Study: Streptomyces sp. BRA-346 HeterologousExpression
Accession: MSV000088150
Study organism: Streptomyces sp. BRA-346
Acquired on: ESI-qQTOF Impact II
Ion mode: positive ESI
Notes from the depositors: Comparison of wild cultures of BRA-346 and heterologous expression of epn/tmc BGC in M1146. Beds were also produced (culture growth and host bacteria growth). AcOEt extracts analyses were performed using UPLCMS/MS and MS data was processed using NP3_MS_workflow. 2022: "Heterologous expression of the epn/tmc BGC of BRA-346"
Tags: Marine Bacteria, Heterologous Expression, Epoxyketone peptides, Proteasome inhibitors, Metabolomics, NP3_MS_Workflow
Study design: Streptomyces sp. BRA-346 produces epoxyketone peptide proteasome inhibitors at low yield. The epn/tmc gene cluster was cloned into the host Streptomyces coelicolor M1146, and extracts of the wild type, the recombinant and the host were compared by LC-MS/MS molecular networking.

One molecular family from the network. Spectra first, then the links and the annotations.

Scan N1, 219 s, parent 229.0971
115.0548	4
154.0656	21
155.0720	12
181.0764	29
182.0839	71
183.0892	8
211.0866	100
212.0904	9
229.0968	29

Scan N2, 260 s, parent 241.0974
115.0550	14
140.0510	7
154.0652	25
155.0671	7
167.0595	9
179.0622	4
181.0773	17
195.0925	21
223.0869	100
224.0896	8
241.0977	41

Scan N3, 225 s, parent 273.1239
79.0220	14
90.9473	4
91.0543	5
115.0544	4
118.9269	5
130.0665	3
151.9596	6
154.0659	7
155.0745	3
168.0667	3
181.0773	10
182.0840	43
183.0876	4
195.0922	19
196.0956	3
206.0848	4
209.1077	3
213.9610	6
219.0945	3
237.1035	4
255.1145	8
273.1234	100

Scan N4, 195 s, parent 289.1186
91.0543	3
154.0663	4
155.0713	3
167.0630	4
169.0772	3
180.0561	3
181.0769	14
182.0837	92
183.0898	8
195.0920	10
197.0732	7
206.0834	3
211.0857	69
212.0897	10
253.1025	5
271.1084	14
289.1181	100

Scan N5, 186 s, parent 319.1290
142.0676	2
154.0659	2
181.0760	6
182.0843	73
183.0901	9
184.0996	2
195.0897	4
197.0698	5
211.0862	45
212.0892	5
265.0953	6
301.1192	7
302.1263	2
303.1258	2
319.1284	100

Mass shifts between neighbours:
N2 = N1 +C (12.0003)
N4 = N1 +C2H4O2 (60.0215)
N5 = N1 +C3H6O3 (90.0320)
N4 = N3 +O (15.9947)

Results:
N2: Level 2: 3-(9H-pyrido(3,4-b)indol-1-yl)propanoic acid | C14H12N2O2 | [M+H]+ | O=C(O)CCc1nccc2c1[nH]c1ccccc12
N1: Ion C13H13N2O2+, likely [M+H]+ of C13H12N2O2; structure open.
N4: Ion C15H17N2O4+, likely [M+H]+ of C15H16N2O4; structure open.
N5: Ion C16H19N2O5+, likely [M+H]+ of C16H18N2O5; structure open.
N3: Ion C15H17N2O3+, likely [M+H]+ of C15H16N2O3; structure open.
